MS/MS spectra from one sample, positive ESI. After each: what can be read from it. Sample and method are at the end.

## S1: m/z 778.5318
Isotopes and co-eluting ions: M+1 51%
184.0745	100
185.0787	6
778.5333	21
C44H77NO8P+; most likely C44H76NO8P as [M+H]+. No structure assigned. Class: Glycerophospholipids. Retention 216 s. Collision energy 20.

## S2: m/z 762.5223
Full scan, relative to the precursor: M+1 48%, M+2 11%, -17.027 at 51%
573.4839	100	C37H65O4+ (loss of C3H12NO6P)
574.4863	42
575.4916	7
Level 3: PG 34:3 | C40H73O10P | [M+NH4]+. Only the total of carbons and double bonds is known. Retention 217 s. Collision energy 20.

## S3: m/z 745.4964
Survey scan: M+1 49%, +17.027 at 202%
313.2772	5
573.4848	100	C37H65O4+ (loss of C3H9O6P)
574.4880	45
575.4882	6	C33H67O7+ (loss of C7H7O3P)
C40H74O10P+; most likely C40H73O10P as [M+H]+. No structure assigned. Class: Glycerophospholipids. Retention 218 s. Collision energy 20.

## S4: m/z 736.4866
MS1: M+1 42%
175.1536	5
188.1475	4
595.4711	100	C39H63O4+ (loss of C2H8NO4P)
596.4788	44	C35H67NO4P+ (loss of C6H4O4)
597.4766	6
[M+H]+ of PE 36:6, C41H70NO8P (rule-based lipid annotation). Sum composition; the individual chains are not resolved. Retention 218 s. Collision energy 20.

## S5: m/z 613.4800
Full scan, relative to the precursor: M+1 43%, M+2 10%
107.0863	7	C8H11+
109.1017	11	C8H13+
119.0843	7
121.1024	9
123.1166	5	C9H15+
131.0850	5	C10H11+
133.1014	9	C10H13+
135.1180	10
147.1161	9	C11H15+
149.1331	7	C11H17+
159.1174	9	C12H15+
163.1470	5
173.1329	9	C13H17+
175.1484	7	C13H19+
187.1486	6	C14H19+
259.2081	6
261.2230	10	C18H29O+
335.2574	20	C21H35O3+
337.2759	9	C21H37O3+
521.4319	8	C36H57O2+ (loss of C3H8O3)
595.4708	11	C39H63O4+ (loss of H2O)
613.4791	100	precursor
C39H65O5+; most likely C39H64O5 as [M+H]+. No structure assigned. Class: Glycerolipids. Retention 227 s. Collision energy 20.

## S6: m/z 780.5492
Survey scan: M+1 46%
184.0731	100	C5H15NO4P+
185.0767	6
780.5491	21	precursor
C44H79NO8P+; most likely C44H78NO8P as [M+H]+. No structure assigned. Class: Glycerophospholipids. Retention 229 s. Collision energy 20.

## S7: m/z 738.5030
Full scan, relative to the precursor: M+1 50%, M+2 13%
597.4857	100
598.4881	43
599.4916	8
[M+H]+ of PE 36:5, C41H72NO8P (rule-based lipid annotation). Retention 229 s. Collision energy 20.

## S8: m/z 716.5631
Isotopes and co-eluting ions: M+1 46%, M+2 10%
264.2715	8
272.2561	9
282.2771	15
518.5002	5
536.5016	100	C34H66NO3+ (loss of C6H12O6)
537.5043	47
538.5107	6
554.5133	53	C34H68NO4+ (loss of C6H10O5)
555.5145	22
556.5151	4
C40H78NO9+; most likely C40H77NO9 as [M+H]+. No structure assigned. Class: Sphingolipids. Retention 233 s. Collision energy 20.

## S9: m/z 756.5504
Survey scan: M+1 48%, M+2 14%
184.0731	100	C5H15NO4P+
185.0765	6
756.5501	21	precursor
C42H79NO8P+; most likely C42H78NO8P as [M+H]+. No structure assigned. Class: Glycerophospholipids. Retention 236 s. Collision energy 20.

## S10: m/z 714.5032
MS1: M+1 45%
573.4847	100	C37H65O4+ (loss of C2H8NO4P)
574.4887	38
575.4951	10
Lipid: PE 34:3 (C39H72NO8P, [M+H]+). Sum composition; the individual chains are not resolved. Retention 238 s. Collision energy 20.

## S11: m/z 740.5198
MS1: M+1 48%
109.1015	4	C8H13+
263.2327	5
599.5005	100	C39H67O4+ (loss of C2H8NO4P)
600.5042	46
601.5095	9
740.5113	4
Fragments are those of a phosphatidylethanolamine. Mass fits PE 36:4, C41H74NO8P, as [M+H]+. Only the total of carbons and double bonds is known. Retention 241 s. Collision energy 20.

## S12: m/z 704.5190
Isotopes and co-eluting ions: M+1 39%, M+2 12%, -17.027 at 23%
123.1205	6
245.2049	5
501.4256	4
575.5020	100	C37H67O4+ (loss of CH8NO4P)
576.4314	4
576.5047	39
577.5016	25
C38H75NO8P+; most likely C38H71O8P as [M+NH4]+. No structure assigned. Class: Glycerophospholipids. Retention 245 s. Collision energy 20.
Ranked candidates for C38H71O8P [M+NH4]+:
  0.30 CCCCCC=CCC=CCCCCCCCC(=O)OC(COC(=O)CCCCCCCCCCCCCCC)COP(=O)(O)OC
  0.05 CCCCCC=CCC=CCCCCCCCC(=O)OCC(COP(=O)(O)OC)OC(=O)CCCCCCCCCCCCCCC (in silico)
  0.03 CCCCCCC=CCC=CCCCCCCCC(=O)OC(COC(=O)CCCCCCCCCCCCCC)COP(=O)(O)OC
  0.62 not listed

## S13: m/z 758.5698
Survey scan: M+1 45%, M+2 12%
184.0736	100	C5H15NO4P+
185.0763	5
758.5706	19	precursor
PC 34:2, C42H80NO8P, [M+H]+; phosphatidylcholine by its class-specific fragments. Retention 250 s. Collision energy 20.

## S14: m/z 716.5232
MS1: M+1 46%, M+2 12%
575.5024	100	C37H67O4+ (loss of C2H8NO4P)
576.5068	40
577.5103	8
PE 34:2, C39H74NO8P, [M+H]+; phosphatidylethanolamine by its class-specific fragments. Only the total of carbons and double bonds is known. Retention 251 s. Collision energy 20.

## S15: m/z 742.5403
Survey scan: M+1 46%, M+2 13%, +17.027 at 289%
601.5177	100	C39H69O4+ (loss of C2H8NO4P)
602.5222	45
603.5151	9
PE 36:3, C41H76NO8P, [M+H]+; phosphatidylethanolamine by its class-specific fragments. Sum composition; the individual chains are not resolved. Retention 257 s. Collision energy 20.

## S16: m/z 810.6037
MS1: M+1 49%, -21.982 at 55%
123.1159	6	C9H15+
184.0735	100	C5H15NO4P+
353.3058	4	C22H41O3+
810.6074	27	precursor
Fragments are those of a phosphatidylcholine. Mass fits PC 38:4, C46H84NO8P, as [M+H]+. Retention 264 s. Collision energy 20.

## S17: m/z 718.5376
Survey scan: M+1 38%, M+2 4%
109.0977	5
265.2516	12	C18H33O+
308.2900	5
577.5148	100
577.5360	39
578.5199	54
579.5102	5	C33H72O5P+ (loss of C6H5NO3)
579.5348	5	C37H71O4+ (loss of C2H6NO4P)
718.5350	5	precursor
Fragments are those of a phosphatidylethanolamine. Mass fits PE 34:1, C39H76NO8P, as [M+H]+. Only the total of carbons and double bonds is known. Retention 268 s. Collision energy 20.

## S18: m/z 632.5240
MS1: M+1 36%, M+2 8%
109.1016	12	C8H13+
116.1516	6
121.1020	7	C9H13+
123.1170	9	C9H15+
133.0888	12
133.0979	6
133.1068	6
135.1101	20
135.1191	15
137.1383	7
149.1280	7
163.1483	12	C12H19+
174.1465	6
261.2120	9
261.2302	21
335.2562	97	C21H35O3+
337.2749	100	C21H37O3+
338.2713	7	C20H36NO3+
597.4830	11
597.5075	14	C39H67NO3+•
598.4682	9
615.4941	16	C39H67O5+ (loss of NH3)
Composition C39H70NO5+; not identified further. Class: Glycerolipids. Retention 272 s. Collision energy 20.

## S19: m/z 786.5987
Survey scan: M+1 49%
184.0731	100	C5H15NO4P+
185.0769	7
786.6000	26	precursor
Composition C44H85NO8P+; not identified further. Class: Glycerophospholipids. Retention 277 s. Collision energy 20.

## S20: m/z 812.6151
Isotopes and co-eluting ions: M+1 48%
184.0734	100	C5H15NO4P+
812.6164	21	precursor
Fragments are those of a phosphatidylcholine. Mass fits PC 38:3, C46H86NO8P, as [M+H]+. Sum composition; the individual chains are not resolved. Retention 281 s. Collision energy 20.

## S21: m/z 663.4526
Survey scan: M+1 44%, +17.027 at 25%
327.0756	10
383.1416	26	C22H24O4P+
384.1401	10
439.2007	55	C26H32O4P+
440.1998	6
440.2226	6
495.2654	100	C30H40O4P+ (loss of C12H24)
496.2688	36
497.2578	7
551.3303	33	C34H48O4P+ (loss of C8H16)
552.3337	26	C34H49O4P+•
607.3898	36	C38H56O4P+ (loss of C4H8)
608.3964	9
663.4518	14	precursor
Level 2: Tris(2,4-di-tert-butylphenyl)phosphate | C42H63O4P | [M+H]+ | CC(C)(C)c1ccc(OP(=O)(Oc2ccc(C(C)(C)C)cc2C(C)(C)C)Oc2ccc(C(C)(C)C)cc2C(C)(C)C)c(C(C)(C)C)c1. Compound class: Organic phosphoric acids and derivatives. Retention 302 s. Collision energy 20.

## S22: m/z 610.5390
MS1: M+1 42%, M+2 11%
109.1021	12	C8H13+
123.1171	5	C9H15+
245.2232	5
263.2347	8
313.2732	100	C19H37O3+
314.2762	20
337.2744	82	C21H37O3+
338.2776	17
575.5026	45	C37H67O4+ (loss of H2O + NH3)
576.5065	20
diacylglycerol; DG 16:0_18:2; C37H68O5; [M+NH4]+. Double-bond positions are not determined. Retention 304 s. Collision energy 20.

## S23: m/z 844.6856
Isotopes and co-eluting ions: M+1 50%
245.2246	5
262.2532	21	C18H32N+
263.2353	5	C18H31O+
263.2530	8
280.2627	15	C18H34NO+
281.2619	4
298.2650	4
298.2791	5
646.6107	7	C42H80NO3+ (loss of C6H14O7)
647.6424	5
659.6044	4
664.6184	100	C46H80O2+•
665.5983	13
665.6295	29
666.6339	8
682.6331	99	C42H84NO5+ (loss of C6H10O5)
683.6323	53	C46H83O3+ (loss of C2H11NO7)
684.6562	7
826.6499	5
C48H94NO10+; most likely C48H93NO10 as [M+H]+. No structure assigned. Class: Sphingolipids. Retention 318 s. Collision energy 20.

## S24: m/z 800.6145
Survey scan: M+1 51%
659.5952	100	C43H79O4+ (loss of C2H8NO4P)
660.5948	49	C42H78NO4+ (loss of C3H9O4P)
661.5982	11
Lipid: PE 40:2 (C45H86NO8P, [M+H]+). Sum composition; the individual chains are not resolved. Retention 332 s. Collision energy 20.

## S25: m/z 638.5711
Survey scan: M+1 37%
107.0874	4
109.1004	21	C8H13+
123.1053	8
123.1133	4
203.1828	5
245.2265	6	C18H29+
247.2379	5
263.2396	25
337.1897	26
337.2540	16	C24H33O+
337.2735	82	C21H37O3+
338.2740	20
339.2774	13
339.2941	12	C24H37N+•
340.2954	12
341.2896	14
341.3082	100	C24H39N+•
342.3081	29
343.3157	9
603.5324	81	C39H71O4+ (loss of H2O + NH3)
604.5382	23
605.5313	10
Composition C39H76NO5+; not identified further. Class: Glycerolipids. Retention 332 s. Collision energy 20.

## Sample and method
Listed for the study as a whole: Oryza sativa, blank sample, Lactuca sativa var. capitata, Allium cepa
Mass spectrometer: Waters Xevo G2 Q-Tof
Run details: organism: Arctium lappa; growth med: soil (promix and vermiculite); tissue: leaf, stem
Study: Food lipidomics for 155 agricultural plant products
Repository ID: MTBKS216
